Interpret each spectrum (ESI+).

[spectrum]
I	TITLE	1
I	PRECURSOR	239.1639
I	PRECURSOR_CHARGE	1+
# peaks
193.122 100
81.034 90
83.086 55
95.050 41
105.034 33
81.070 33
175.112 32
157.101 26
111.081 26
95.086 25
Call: The ion is C14H23O3+. (p = 1.00). RT = 5.0 min.
Annotated peaks: 193.122 = C12H17O2+ (loss of C2H6O); 175.112 = C12H15O+ (loss of C2H8O2); 157.101 = C12H13+ (loss of C2H10O3); 111.081 = C7H11O+; 105.034 = C7H5O+; 95.086 = C7H11+; 95.050 = C6H7O+; 83.086 = C6H11+; 81.070 = C6H9+; 81.034 = C5H5O+

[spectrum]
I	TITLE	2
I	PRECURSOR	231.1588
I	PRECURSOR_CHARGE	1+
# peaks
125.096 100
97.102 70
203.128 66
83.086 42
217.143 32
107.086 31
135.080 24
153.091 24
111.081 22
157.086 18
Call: Ion C12H23O4+, likely [M+H]+ of C12H22O4; structure open. Likely class: Fatty Acyls. (p = 0.97). RT = 5.0 min.
Annotated peaks: 217.143 = C11H21O4+ (loss of CH2); 203.128 = C10H19O4+ (loss of C2H4); 157.086 = C8H13O3+ (loss of C4H10O); 153.091 = C9H13O2+ (loss of C3H10O2); 111.081 = C7H11O+; 107.086 = C8H11+; 97.102 = C7H13+; 83.086 = C6H11+

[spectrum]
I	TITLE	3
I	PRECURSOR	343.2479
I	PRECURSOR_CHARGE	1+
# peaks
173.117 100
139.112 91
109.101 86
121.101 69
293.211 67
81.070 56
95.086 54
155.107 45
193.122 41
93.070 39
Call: Ion C19H35O5+, likely [M+H]+ of C19H34O5; structure open. (p = 0.85). RT = 4.8 min.
Annotated peaks: 293.211 = C18H29O3+ (loss of CH6O2); 173.117 = C9H17O3+; 155.107 = C9H15O2+; 139.112 = C9H15O+; 109.101 = C8H13+; 95.086 = C7H11+; 93.070 = C7H9+; 81.070 = C6H9+

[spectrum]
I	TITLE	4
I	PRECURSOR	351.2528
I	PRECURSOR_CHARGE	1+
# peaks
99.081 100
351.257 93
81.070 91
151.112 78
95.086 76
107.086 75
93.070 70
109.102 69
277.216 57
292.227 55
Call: Ion C21H35O4+, likely [M+H]+ of C21H34O4; structure open. (p = 0.92). RT = 5.2 min.
Annotated peaks: 351.257 = C21H35O4+ (precursor); 277.216 = C18H29O2+ (loss of C3H6O2); 151.112 = C10H15O+; 109.102 = C8H13+; 107.086 = C8H11+; 99.081 = C6H11O+; 95.086 = C7H11+; 93.070 = C7H9+; 81.070 = C6H9+

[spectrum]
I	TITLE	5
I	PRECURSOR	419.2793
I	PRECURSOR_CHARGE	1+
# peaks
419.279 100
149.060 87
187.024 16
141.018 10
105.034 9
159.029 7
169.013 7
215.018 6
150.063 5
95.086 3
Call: Precursor ion composition C25H39O5+; no structure assigned. RT = 5.0 min.
Annotated peaks: 419.279 = C25H39O5+ (precursor); 169.013 = C7H5O5+; 159.029 = C6H7O5+; 149.060 = C9H9O2+; 141.018 = C6H5O4+; 105.034 = C7H5O+

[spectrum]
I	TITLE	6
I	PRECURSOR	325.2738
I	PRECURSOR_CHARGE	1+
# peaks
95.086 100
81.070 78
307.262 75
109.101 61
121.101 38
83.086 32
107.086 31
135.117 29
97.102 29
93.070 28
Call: The ion is C20H37O3+. (p = 1.00). RT = 5.2 min.
Annotated peaks: 135.117 = C10H15+; 109.101 = C8H13+; 107.086 = C8H11+; 97.102 = C7H13+; 95.086 = C7H11+; 93.070 = C7H9+; 83.086 = C6H11+; 81.070 = C6H9+

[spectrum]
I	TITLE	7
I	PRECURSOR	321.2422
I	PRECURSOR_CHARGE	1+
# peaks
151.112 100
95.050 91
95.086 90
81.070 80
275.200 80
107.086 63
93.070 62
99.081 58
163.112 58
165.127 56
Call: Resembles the [M+H-H2O]+ spectrum of FA 18:3;O2 (m/z 293.2111); the precursor differs by +C2H4. Ion formula C20H33O3+. The link is tentative. RT = 5.0 min.
Annotated peaks: 275.200 = C18H27O2+ (loss of C2H6O); 165.127 = C11H17O+; 163.112 = C11H15O+; 151.112 = C10H15O+; 107.086 = C8H11+; 99.081 = C6H11O+; 95.086 = C7H11+; 95.050 = C6H7O+; 93.070 = C7H9+; 81.070 = C6H9+

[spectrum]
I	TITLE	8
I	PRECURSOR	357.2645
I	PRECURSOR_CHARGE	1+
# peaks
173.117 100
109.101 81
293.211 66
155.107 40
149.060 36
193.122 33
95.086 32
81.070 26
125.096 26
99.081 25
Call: The ion is C20H37O5+. Another ion of the same compound would help confirm this. (p = 0.94). RT = 5.0 min.
Annotated peaks: 293.211 = C18H29O3+ (loss of C2H8O2); 193.122 = C12H17O2+; 173.117 = C9H17O3+; 155.107 = C9H15O2+; 149.060 = C9H9O2+; 109.101 = C8H13+; 99.081 = C6H11O+; 95.086 = C7H11+; 81.070 = C6H9+

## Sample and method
Listed for the study as a whole: Homo sapiens, environmental samples
Mass spectrometer: Orbitrap (Q-Exactive)
Study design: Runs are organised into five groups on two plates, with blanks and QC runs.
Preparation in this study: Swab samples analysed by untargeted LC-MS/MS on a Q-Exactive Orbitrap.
Material: swab
